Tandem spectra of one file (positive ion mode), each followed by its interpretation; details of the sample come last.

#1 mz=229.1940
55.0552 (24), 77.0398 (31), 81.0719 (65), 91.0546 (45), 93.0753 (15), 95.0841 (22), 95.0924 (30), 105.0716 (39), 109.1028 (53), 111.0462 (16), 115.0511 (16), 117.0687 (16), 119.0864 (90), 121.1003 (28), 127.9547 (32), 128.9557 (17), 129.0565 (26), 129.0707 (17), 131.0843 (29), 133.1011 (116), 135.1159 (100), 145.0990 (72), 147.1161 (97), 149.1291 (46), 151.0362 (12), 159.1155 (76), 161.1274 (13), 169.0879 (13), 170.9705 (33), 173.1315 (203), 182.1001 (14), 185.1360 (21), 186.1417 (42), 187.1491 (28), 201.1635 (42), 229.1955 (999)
The ion is C17H25+. Estimated probability 0.99. Observed at 10.5 min.
Fragment ions: m/z 55.0552 C4H7+ loss of C13H18; m/z 77.0398 C6H5+ loss of C11H20; m/z 91.0546 C7H7+ loss of C10H18; m/z 95.0841 C7H11+ loss of C10H14; m/z 117.0687 C9H9+ loss of C8H16; m/z 119.0864 C9H11+ loss of C8H14; m/z 121.1003 C9H13+ loss of C8H12; m/z 129.0707 C10H9+ loss of C7H16; m/z 131.0843 C10H11+ loss of C7H14; m/z 133.1011 C10H13+ loss of C7H12; m/z 135.1159 C10H15+ loss of C7H10; m/z 147.1161 C11H15+ loss of C6H10; m/z 159.1155 C12H15+ loss of C5H10; m/z 173.1315 C13H17+ loss of C4H8; m/z 187.1491 C14H19+ loss of C3H6; m/z 201.1635 C15H21+ loss of C2H4; m/z 229.1955 C17H25+ (precursor)

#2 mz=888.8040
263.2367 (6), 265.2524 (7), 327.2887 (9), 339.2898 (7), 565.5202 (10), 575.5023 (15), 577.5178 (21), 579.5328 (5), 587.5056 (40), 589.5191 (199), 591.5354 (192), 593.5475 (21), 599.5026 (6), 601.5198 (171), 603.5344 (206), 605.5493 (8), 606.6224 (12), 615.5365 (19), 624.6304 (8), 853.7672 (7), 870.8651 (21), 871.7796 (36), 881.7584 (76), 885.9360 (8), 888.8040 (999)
[M+NH4]+ of TG 53:3, C56H102O6 (rule-based lipid annotation). Observed at 10.5 min.
Fragment ions: m/z 327.2887 C20H39O3+; m/z 565.5202 C36H69O4+; m/z 575.5023 C37H67O4+; m/z 577.5178 C37H69O4+; m/z 587.5056 C38H67O4+; m/z 589.5191 C38H69O4+; m/z 591.5354 C38H71O4+; m/z 593.5475 C38H73O4+; m/z 601.5198 C39H69O4+; m/z 603.5344 C39H71O4+; m/z 606.6224 C40H80NO2+; m/z 615.5365 C40H71O4+; m/z 871.7796 C56H103O6+ loss of NH3; m/z 888.8040 C56H106NO6+ (precursor)

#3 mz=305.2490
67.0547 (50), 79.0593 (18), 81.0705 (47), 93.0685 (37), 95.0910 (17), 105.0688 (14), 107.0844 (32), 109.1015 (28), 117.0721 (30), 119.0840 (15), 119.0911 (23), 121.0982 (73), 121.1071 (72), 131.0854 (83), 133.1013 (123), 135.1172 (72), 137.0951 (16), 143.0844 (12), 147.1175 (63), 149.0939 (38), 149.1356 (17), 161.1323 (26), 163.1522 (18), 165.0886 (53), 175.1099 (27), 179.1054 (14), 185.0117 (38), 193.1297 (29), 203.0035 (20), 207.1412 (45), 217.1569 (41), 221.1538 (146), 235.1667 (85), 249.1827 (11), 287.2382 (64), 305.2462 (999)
The ion is C20H33O2+. Estimated probability 1.00. Observed at 10.6 min.
Fragment ions: m/z 67.0547 C5H7+; m/z 81.0705 C6H9+; m/z 93.0685 C7H9+; m/z 105.0688 C8H9+; m/z 107.0844 C8H11+ loss of C12H22O2; m/z 109.1015 C8H13+ loss of C12H20O2; m/z 119.0840 C9H11+ loss of C11H22O2; m/z 131.0854 C10H11+ loss of C10H22O2; m/z 133.1013 C10H13+ loss of C10H20O2; m/z 135.1172 C10H15+ loss of C10H18O2; m/z 137.0951 C9H13O+ loss of C11H20O; m/z 143.0844 C11H11+ loss of C9H22O2; m/z 147.1175 C11H15+ loss of C9H18O2; m/z 161.1323 C12H17+ loss of C8H16O2; m/z 175.1099 C12H15O+ loss of C8H18O; m/z 179.1054 C11H15O2+ loss of C9H18; m/z 217.1569 C15H21O+ loss of C5H12O; m/z 221.1538 C14H21O2+ loss of C6H12; m/z 249.1827 C16H25O2+ loss of C4H8; m/z 287.2382 C20H31O+ loss of H2O; m/z 305.2462 C20H33O2+ (precursor)

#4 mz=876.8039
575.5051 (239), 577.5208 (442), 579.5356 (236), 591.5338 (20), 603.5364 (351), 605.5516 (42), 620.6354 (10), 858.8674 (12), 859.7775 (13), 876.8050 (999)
Lipid: TG 52:2 (C55H102O6, [M+NH4]+). Sum composition; the individual chains are not resolved. Observed at 10.7 min.
Fragment ions: m/z 575.5051 C37H67O4+; m/z 577.5208 C37H69O4+; m/z 579.5356 C37H71O4+; m/z 591.5338 C38H71O4+; m/z 603.5364 C39H71O4+; m/z 605.5516 C39H73O4+; m/z 876.8050 C55H106NO6+ (precursor)

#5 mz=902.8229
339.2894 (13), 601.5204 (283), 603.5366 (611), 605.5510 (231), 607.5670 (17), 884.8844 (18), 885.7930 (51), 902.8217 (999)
Level 3: TG 54:3 | C57H104O6 | [M+NH4]+. Observed at 10.7 min.
Fragment ions: m/z 601.5204 C39H69O4+; m/z 603.5366 C39H71O4+; m/z 605.5510 C39H73O4+; m/z 885.7930 C57H105O6+ loss of NH3; m/z 902.8217 C57H108NO6+ (precursor)

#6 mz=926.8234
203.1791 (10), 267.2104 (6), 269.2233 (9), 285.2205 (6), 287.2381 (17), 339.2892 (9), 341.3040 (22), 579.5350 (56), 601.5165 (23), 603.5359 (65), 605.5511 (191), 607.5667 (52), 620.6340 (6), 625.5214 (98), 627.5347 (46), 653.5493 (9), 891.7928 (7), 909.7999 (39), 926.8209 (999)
[M+NH4]+ of TG 56:5, C59H104O6 (rule-based lipid annotation). Observed at 10.7 min.
Fragment ions: m/z 203.1791 C15H23+; m/z 287.2381 C20H31O+; m/z 339.2892 C21H39O3+; m/z 341.3040 C21H41O3+; m/z 579.5350 C37H71O4+; m/z 601.5165 C39H69O4+; m/z 603.5359 C39H71O4+; m/z 605.5511 C39H73O4+; m/z 607.5667 C39H75O4+; m/z 625.5214 C41H69O4+; m/z 627.5347 C41H71O4+; m/z 653.5493 C43H73O4+; m/z 926.8209 C59H108NO6+ (precursor)

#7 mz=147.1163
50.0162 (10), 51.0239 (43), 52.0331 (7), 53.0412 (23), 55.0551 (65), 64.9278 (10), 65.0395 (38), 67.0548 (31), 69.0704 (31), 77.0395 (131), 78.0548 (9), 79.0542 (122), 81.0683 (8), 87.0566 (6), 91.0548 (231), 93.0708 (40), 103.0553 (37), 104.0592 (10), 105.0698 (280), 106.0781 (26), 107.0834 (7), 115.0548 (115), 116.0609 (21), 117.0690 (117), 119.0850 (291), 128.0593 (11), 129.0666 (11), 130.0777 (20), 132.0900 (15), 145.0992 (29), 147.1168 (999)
The ion is C11H15+. Estimated probability 1.00. Observed at 10.7 min.
Fragment ions: m/z 51.0239 C4H3+ loss of C7H12; m/z 55.0551 C4H7+ loss of C7H8; m/z 65.0395 C5H5+ loss of C6H10; m/z 67.0548 C5H7+ loss of C6H8; m/z 69.0704 C5H9+ loss of C6H6; m/z 77.0395 C6H5+ loss of C5H10; m/z 79.0542 C6H7+ loss of C5H8; m/z 91.0548 C7H7+ loss of C4H8; m/z 93.0708 C7H9+ loss of C4H6; m/z 103.0553 C8H7+ loss of C3H8; m/z 105.0698 C8H9+ loss of C3H6; m/z 117.0690 C9H9+ loss of C2H6; m/z 119.0850 C9H11+ loss of C2H4; m/z 147.1168 C11H15+ (precursor)

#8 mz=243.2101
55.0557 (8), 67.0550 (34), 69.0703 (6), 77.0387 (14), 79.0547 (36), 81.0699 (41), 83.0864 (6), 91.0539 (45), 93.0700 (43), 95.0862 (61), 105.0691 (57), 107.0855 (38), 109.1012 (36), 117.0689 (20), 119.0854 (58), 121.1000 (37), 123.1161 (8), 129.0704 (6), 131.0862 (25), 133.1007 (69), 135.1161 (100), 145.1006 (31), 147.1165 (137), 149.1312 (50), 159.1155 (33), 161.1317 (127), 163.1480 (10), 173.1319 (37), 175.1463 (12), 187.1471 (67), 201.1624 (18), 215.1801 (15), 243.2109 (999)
The ion is C18H27+. Estimated probability 1.00. Observed at 10.7 min.
Fragment ions: m/z 67.0550 C5H7+ loss of C13H20; m/z 69.0703 C5H9+ loss of C13H18; m/z 77.0387 C6H5+ loss of C12H22; m/z 79.0547 C6H7+ loss of C12H20; m/z 81.0699 C6H9+ loss of C12H18; m/z 83.0864 C6H11+ loss of C12H16; m/z 91.0539 C7H7+ loss of C11H20; m/z 93.0700 C7H9+ loss of C11H18; m/z 95.0862 C7H11+ loss of C11H16; m/z 105.0691 C8H9+ loss of C10H18; m/z 107.0855 C8H11+ loss of C10H16; m/z 109.1012 C8H13+ loss of C10H14; m/z 117.0689 C9H9+ loss of C9H18; m/z 119.0854 C9H11+ loss of C9H16; m/z 121.1000 C9H13+ loss of C9H14; m/z 123.1161 C9H15+ loss of C9H12; m/z 129.0704 C10H9+ loss of C8H18; m/z 131.0862 C10H11+ loss of C8H16; m/z 133.1007 C10H13+ loss of C8H14; m/z 135.1161 C10H15+ loss of C8H12; m/z 145.1006 C11H13+ loss of C7H14; m/z 147.1165 C11H15+ loss of C7H12; m/z 149.1312 C11H17+ loss of C7H10; m/z 159.1155 C12H15+ loss of C6H12; m/z 161.1317 C12H17+ loss of C6H10; m/z 163.1480 C12H19+ loss of C6H8; m/z 173.1319 C13H17+ loss of C5H10; m/z 175.1463 C13H19+ loss of C5H8; m/z 187.1471 C14H19+ loss of C4H8; m/z 201.1624 C15H21+ loss of C3H6; m/z 215.1801 C16H23+ loss of C2H4; m/z 243.2109 C18H27+ (precursor)

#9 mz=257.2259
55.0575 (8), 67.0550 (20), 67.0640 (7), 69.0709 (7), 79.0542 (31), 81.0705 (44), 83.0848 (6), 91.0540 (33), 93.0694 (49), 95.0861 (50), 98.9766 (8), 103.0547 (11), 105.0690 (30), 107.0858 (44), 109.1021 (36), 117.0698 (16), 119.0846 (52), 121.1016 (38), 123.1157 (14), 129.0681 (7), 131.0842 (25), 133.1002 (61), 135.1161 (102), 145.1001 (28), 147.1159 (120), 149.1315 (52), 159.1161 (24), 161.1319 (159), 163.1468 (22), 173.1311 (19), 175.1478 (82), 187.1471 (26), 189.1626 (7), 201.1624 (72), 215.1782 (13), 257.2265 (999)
The ion is C19H29+. Class: Steroids and steroid derivatives. Estimated probability 1.00. Observed at 10.7 min.
Chance of each structure: 17% Androstane-3,17-diol, CC12CCC3C(CCC4CC(O)CCC43C)C1CCC2O as [M+H-2H2O]+; 9% CC12CCCC1C1CC=C3CC(O)CCC3(C)C1CC2 as [M+H-H2O]+; 9% CC12CCCC=C1CCC1C2CCC2(C)C(O)CCC12 as [M+H-H2O]+; 65% other
Fragment ions: m/z 67.0550 C5H7+ loss of C14H22; m/z 69.0709 C5H9+ loss of C14H20; m/z 79.0542 C6H7+ loss of C13H22; m/z 81.0705 C6H9+ loss of C13H20; m/z 83.0848 C6H11+ loss of C13H18; m/z 91.0540 C7H7+ loss of C12H22; m/z 93.0694 C7H9+ loss of C12H20; m/z 95.0861 C7H11+ loss of C12H18; m/z 103.0547 C8H7+ loss of C11H22; m/z 105.0690 C8H9+ loss of C11H20; m/z 107.0858 C8H11+ loss of C11H18; m/z 109.1021 C8H13+ loss of C11H16; m/z 117.0698 C9H9+ loss of C10H20; m/z 119.0846 C9H11+ loss of C10H18; m/z 121.1016 C9H13+ loss of C10H16; m/z 123.1157 C9H15+ loss of C10H14; m/z 131.0842 C10H11+ loss of C9H18; m/z 133.1002 C10H13+ loss of C9H16; m/z 135.1161 C10H15+ loss of C9H14; m/z 145.1001 C11H13+ loss of C8H16; m/z 147.1159 C11H15+ loss of C8H14; m/z 149.1315 C11H17+ loss of C8H12; m/z 159.1161 C12H15+ loss of C7H14; m/z 161.1319 C12H17+ loss of C7H12; m/z 163.1468 C12H19+ loss of C7H10; m/z 173.1311 C13H17+ loss of C6H12; m/z 175.1478 C13H19+ loss of C6H10; m/z 187.1471 C14H19+ loss of C5H10; m/z 189.1626 C14H21+ loss of C5H8; m/z 201.1624 C15H21+ loss of C4H8; m/z 215.1782 C16H23+ loss of C3H6; m/z 257.2265 C19H29+ (precursor)

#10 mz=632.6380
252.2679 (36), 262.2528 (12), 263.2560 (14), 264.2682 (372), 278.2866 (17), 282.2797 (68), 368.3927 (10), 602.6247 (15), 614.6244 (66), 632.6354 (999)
ceramide; Cer 18:1;O2/24:0; C42H83NO3; [M+H-H2O]+. Observed at 10.7 min.
Fragment ions: m/z 252.2679 C17H34N+; m/z 264.2682 C18H34N+; m/z 282.2797 C18H36NO+; m/z 602.6247 C41H80NO+ loss of CH2O; m/z 614.6244 C42H80NO+ loss of H2O; m/z 632.6354 C42H82NO2+ (precursor)

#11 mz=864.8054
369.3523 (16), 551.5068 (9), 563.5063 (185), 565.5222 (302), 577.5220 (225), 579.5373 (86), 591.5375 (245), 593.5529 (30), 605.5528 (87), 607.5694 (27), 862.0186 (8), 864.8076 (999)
triacylglycerol; TG 51:1; C54H102O6; [M+NH4]+. Only the total of carbons and double bonds is known. Observed at 10.7 min.
Fragment ions: m/z 369.3523 C27H45+; m/z 563.5063 C36H67O4+; m/z 565.5222 C36H69O4+; m/z 577.5220 C37H69O4+; m/z 579.5373 C37H71O4+; m/z 591.5375 C38H71O4+; m/z 593.5529 C38H73O4+; m/z 605.5528 C39H73O4+; m/z 607.5694 C39H75O4+; m/z 864.8076 C54H106NO6+ (precursor)

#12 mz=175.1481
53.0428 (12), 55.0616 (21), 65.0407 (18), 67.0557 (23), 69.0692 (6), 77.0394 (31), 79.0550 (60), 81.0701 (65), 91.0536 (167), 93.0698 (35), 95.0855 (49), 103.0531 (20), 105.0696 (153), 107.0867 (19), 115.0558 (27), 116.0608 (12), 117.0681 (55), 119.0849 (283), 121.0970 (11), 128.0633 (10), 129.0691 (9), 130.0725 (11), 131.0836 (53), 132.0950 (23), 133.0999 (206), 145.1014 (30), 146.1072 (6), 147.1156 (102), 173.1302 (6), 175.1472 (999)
The ion is C13H19+. Estimated probability 1.00. Observed at 10.7 min.
Fragment ions: m/z 67.0557 C5H7+ loss of C8H12; m/z 77.0394 C6H5+ loss of C7H14; m/z 79.0550 C6H7+ loss of C7H12; m/z 81.0701 C6H9+ loss of C7H10; m/z 91.0536 C7H7+ loss of C6H12; m/z 93.0698 C7H9+ loss of C6H10; m/z 95.0855 C7H11+ loss of C6H8; m/z 103.0531 C8H7+ loss of C5H12; m/z 105.0696 C8H9+ loss of C5H10; m/z 107.0867 C8H11+ loss of C5H8; m/z 119.0849 C9H11+ loss of C4H8; m/z 133.0999 C10H13+ loss of C3H6; m/z 145.1014 C11H13+ loss of C2H6; m/z 147.1156 C11H15+ loss of C2H4; m/z 175.1472 C13H19+ (precursor)

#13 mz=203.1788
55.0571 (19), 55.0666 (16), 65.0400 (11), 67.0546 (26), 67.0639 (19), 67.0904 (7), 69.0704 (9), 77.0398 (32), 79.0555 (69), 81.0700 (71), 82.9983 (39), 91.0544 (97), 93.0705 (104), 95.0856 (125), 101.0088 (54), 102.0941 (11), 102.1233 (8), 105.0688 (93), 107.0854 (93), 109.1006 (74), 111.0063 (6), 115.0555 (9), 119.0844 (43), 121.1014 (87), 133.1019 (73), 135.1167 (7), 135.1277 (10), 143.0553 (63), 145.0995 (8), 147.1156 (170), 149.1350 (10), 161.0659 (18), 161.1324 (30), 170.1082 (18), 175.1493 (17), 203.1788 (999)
The ion is C15H23+. Estimated probability 0.92. Observed at 10.7 min.
Fragment ions: m/z 65.0400 C5H5+ loss of C10H18; m/z 67.0546 C5H7+ loss of C10H16; m/z 69.0704 C5H9+ loss of C10H14; m/z 77.0398 C6H5+ loss of C9H18; m/z 79.0555 C6H7+ loss of C9H16; m/z 81.0700 C6H9+ loss of C9H14; m/z 91.0544 C7H7+ loss of C8H16; m/z 93.0705 C7H9+ loss of C8H14; m/z 95.0856 C7H11+ loss of C8H12; m/z 105.0688 C8H9+ loss of C7H14; m/z 107.0854 C8H11+ loss of C7H12; m/z 109.1006 C8H13+ loss of C7H10; m/z 119.0844 C9H11+ loss of C6H12; m/z 121.1014 C9H13+ loss of C6H10; m/z 133.1019 C10H13+ loss of C5H10; m/z 145.0995 C11H13+ loss of C4H10; m/z 147.1156 C11H15+ loss of C4H8; m/z 161.1324 C12H17+ loss of C3H6; m/z 175.1493 C13H19+ loss of C2H4; m/z 203.1788 C15H23+ (precursor)

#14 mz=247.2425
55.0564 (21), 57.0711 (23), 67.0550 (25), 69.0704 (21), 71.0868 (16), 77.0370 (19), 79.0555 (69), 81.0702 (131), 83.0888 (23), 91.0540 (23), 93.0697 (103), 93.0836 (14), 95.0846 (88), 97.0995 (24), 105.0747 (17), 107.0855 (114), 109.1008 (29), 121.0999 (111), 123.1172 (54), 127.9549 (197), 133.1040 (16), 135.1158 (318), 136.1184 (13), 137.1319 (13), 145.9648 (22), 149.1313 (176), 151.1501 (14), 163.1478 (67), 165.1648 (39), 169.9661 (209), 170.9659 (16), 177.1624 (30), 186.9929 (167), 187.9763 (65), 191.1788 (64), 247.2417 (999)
The ion is C18H31+. Estimated probability 0.91. Observed at 10.7 min.
Fragment ions: m/z 57.0711 C4H9+ loss of C14H22; m/z 67.0550 C5H7+ loss of C13H24; m/z 69.0704 C5H9+ loss of C13H22; m/z 71.0868 C5H11+ loss of C13H20; m/z 77.0370 C6H5+ loss of C12H26; m/z 79.0555 C6H7+ loss of C12H24; m/z 81.0702 C6H9+ loss of C12H22; m/z 91.0540 C7H7+ loss of C11H24; m/z 93.0697 C7H9+ loss of C11H22; m/z 95.0846 C7H11+ loss of C11H20; m/z 107.0855 C8H11+ loss of C10H20; m/z 109.1008 C8H13+ loss of C10H18; m/z 121.0999 C9H13+ loss of C9H18; m/z 123.1172 C9H15+ loss of C9H16; m/z 135.1158 C10H15+ loss of C8H16; m/z 137.1319 C10H17+ loss of C8H14; m/z 149.1313 C11H17+ loss of C7H14; m/z 163.1478 C12H19+ loss of C6H12; m/z 165.1648 C12H21+ loss of C6H10; m/z 177.1624 C13H21+ loss of C5H10; m/z 191.1788 C14H23+ loss of C4H8; m/z 247.2417 C18H31+ (precursor)

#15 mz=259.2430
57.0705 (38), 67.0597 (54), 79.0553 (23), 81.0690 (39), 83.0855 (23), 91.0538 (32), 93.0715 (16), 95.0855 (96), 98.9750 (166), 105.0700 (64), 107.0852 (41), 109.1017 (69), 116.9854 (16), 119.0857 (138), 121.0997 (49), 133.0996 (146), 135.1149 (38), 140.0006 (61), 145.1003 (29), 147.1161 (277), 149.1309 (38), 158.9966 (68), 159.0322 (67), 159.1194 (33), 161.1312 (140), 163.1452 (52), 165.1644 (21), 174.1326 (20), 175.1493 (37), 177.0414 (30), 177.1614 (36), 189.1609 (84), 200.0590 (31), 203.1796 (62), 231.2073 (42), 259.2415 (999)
The ion is C19H31+. Estimated probability 0.95. Observed at 10.7 min.
Fragment ions: m/z 57.0705 C4H9+; m/z 79.0553 C6H7+ loss of C13H24; m/z 81.0690 C6H9+ loss of C13H22; m/z 83.0855 C6H11+ loss of C13H20; m/z 91.0538 C7H7+ loss of C12H24; m/z 95.0855 C7H11+ loss of C12H20; m/z 105.0700 C8H9+ loss of C11H22; m/z 107.0852 C8H11+ loss of C11H20; m/z 109.1017 C8H13+ loss of C11H18; m/z 119.0857 C9H11+ loss of C10H20; m/z 121.0997 C9H13+ loss of C10H18; m/z 133.0996 C10H13+ loss of C9H18; m/z 145.1003 C11H13+ loss of C8H18; m/z 147.1161 C11H15+ loss of C8H16; m/z 149.1309 C11H17+ loss of C8H14; m/z 161.1312 C12H17+ loss of C7H14; m/z 165.1644 C12H21+ loss of C7H10; m/z 175.1493 C13H19+ loss of C6H12; m/z 203.1796 C15H23+ loss of C4H8; m/z 259.2415 C19H31+ (precursor)

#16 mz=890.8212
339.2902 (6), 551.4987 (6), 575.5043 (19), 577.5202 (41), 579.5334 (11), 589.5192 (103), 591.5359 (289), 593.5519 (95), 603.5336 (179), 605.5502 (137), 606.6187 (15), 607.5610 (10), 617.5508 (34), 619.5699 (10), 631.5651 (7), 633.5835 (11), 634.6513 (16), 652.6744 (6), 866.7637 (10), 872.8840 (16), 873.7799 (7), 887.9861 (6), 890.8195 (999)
[M+NH4]+ of TG 53:2, C56H104O6 (rule-based lipid annotation). Only the total of carbons and double bonds is known. Observed at 10.8 min.
Fragment ions: m/z 575.5043 C37H67O4+; m/z 577.5202 C37H69O4+; m/z 589.5192 C38H69O4+; m/z 591.5359 C38H71O4+; m/z 593.5519 C38H73O4+; m/z 603.5336 C39H71O4+; m/z 605.5502 C39H73O4+; m/z 606.6187 C40H80NO2+; m/z 617.5508 C40H73O4+; m/z 634.6513 C42H84NO2+; m/z 890.8195 C56H108NO6+ (precursor)

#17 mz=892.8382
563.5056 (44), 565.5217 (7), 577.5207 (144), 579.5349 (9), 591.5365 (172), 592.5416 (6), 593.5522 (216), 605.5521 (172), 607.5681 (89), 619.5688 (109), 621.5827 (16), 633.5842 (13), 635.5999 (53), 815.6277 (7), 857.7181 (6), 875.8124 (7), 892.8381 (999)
[M+NH4]+ of TG 53:1, C56H106O6 (rule-based lipid annotation). Observed at 10.8 min.
Fragment ions: m/z 563.5056 C36H67O4+; m/z 577.5207 C37H69O4+; m/z 579.5349 C37H71O4+; m/z 591.5365 C38H71O4+; m/z 593.5522 C38H73O4+; m/z 605.5521 C39H73O4+; m/z 607.5681 C39H75O4+; m/z 619.5688 C40H75O4+; m/z 621.5827 C40H77O4+; m/z 633.5842 C41H77O4+; m/z 635.5999 C41H79O4+; m/z 892.8381 C56H110NO6+ (precursor)

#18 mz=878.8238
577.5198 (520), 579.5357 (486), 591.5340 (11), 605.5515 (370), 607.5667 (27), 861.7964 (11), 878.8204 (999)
triacylglycerol; TG 52:1; C55H104O6; [M+NH4]+. Only the total of carbons and double bonds is known. Observed at 10.8 min.
Fragment ions: m/z 577.5198 C37H69O4+; m/z 579.5357 C37H71O4+; m/z 605.5515 C39H73O4+; m/z 607.5667 C39H75O4+; m/z 878.8204 C55H108NO6+ (precursor)

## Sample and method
Sample origin: Ovis aries
Sample metadata: dose: high; treatment: gestational BPA; material: plasma
Data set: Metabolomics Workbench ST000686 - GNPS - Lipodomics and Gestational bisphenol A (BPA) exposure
